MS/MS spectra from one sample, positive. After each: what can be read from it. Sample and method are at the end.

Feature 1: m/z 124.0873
picco 124.0870: 9999 [C6H10N3+ (precursor)]; picco 83.0605: 2729 [C4H7N2+ loss of C2H3N]; picco 81.0448: 865 [C4H5N2+ loss of C2H5N]; picco 56.0498: 801 [C3H6N+ loss of C3H4N2]; picco 96.0445: 787; picco 107.0605: 745 [C6H7N2+ loss of NH3]; picco 97.0760: 507 [C5H9N2+ loss of HCN]; picco 107.0853: 393; picco 54.0341: 364 [C3H4N+ loss of C3H6N2]; picco 80.0493: 324 [C5H6N+ loss of CH4N2]
Assignment: Composition C6H10N3+; not identified further. RT 8.2 min.

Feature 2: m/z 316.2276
picco 316.2268: 9999 [C20H30NO2+ (precursor)]; picco 175.0629: 1473 [C10H9NO2+•]; picco 188.0709: 273 [C11H10NO2+]; picco 57.0701: 262 [C4H9+]; picco 106.0865: 233 [C4H12NO2+]; picco 88.0756: 214 [C4H10NO+]; picco 269.8725: 196; picco 194.8284: 192; picco 219.9105: 180; picco 70.0648: 157 [C4H8N+]
Assignment: C20H30NO2+; most likely C20H29NO2 as [M+H]+. No structure assigned. Class: Quinolines and derivatives. RT 8.2 min.
Candidates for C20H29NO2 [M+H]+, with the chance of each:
3-hydroxy-2-undecyl-1H-quinolin-4-one, CCCCCCCCCCCc1[nH]c2ccccc2c(=O)c1O (41%)
1-oxido-2-undecyl-1H-quinolin-1-ium-4-one, CCCCCCCCCCCC1=CC(=O)c2ccccc2[NH+]1[O-] (9%)
something else (50%)

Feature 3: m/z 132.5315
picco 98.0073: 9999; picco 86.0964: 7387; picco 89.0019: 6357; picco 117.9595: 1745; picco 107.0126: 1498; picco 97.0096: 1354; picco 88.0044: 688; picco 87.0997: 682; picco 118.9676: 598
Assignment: No confident match or formula. RT 8.3 min.

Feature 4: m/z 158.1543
picco 112.1121: 9999 [C7H14N+ loss of C2H6O]; picco 56.0498: 4934 [C3H6N+]; picco 86.0965: 4328 [C5H12N+ loss of C4H8O]; picco 102.0550: 2690; picco 158.1540: 2639 [C9H20NO+ (precursor)]; picco 69.0700: 1592 [C5H9+ loss of C4H11NO]; picco 70.0652: 1053 [C4H8N+ loss of C5H12O]; picco 140.1433: 893 [C9H18N+ loss of H2O]; picco 57.0702: 810 [C4H9+]; picco 81.0699: 699 [C6H9+ loss of C3H11NO]
Assignment: C9H20NO+; most likely C9H19NO as [M+H]+. No structure assigned. RT 8.3 min.

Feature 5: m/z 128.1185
picco 111.0918: 9999 [C6H11N2+ loss of NH3]; picco 70.0652: 5693 [C4H8N+ loss of C2H6N2]; picco 82.0652: 4238 [C5H8N+ loss of CH6N2]; picco 85.0760: 2209 [C4H9N2+ loss of C2H5N]; picco 86.0964: 1787 [C5H12N+ loss of CH2N2]; picco 100.0756: 1125; picco 86.0601: 1025; picco 128.1180: 986 [C6H14N3+ (precursor)]; picco 83.0856: 964; picco 55.0545: 959 [C4H7+ loss of C2H7N3]
Assignment: C6H14N3+; most likely C6H13N3 as [M+H]+. No structure assigned. RT 8.2 min.
Candidates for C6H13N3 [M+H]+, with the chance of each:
2-(2-methyl-4,5-dihydroimidazol-1-yl)ethanamine, CC1=NCCN1CCN (23%)
(2-methyl-1,4,5,6-tetrahydropyrimidin-6-yl)methanamine, CC1=NCCC(CN)N1 (6%)
2,6-dimethyl-1,4,5,6-tetrahydropyrimidin-4-amine, CC1=NC(N)CC(C)N1 (4%)
something else (67%)

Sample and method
Species: Pseudomonas aeruginosa
Acquired on: Q Exactive
Study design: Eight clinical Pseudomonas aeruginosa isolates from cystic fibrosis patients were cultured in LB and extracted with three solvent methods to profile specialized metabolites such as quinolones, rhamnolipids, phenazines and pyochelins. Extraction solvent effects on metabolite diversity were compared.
This injection: strain: isolate VVP39; material: culture; extract: ethanol; medium: Lysogeny Broth (LB); health: cystic fibrosis clinical isolate
Project: P aeruginosa specialized metabolome
Accession: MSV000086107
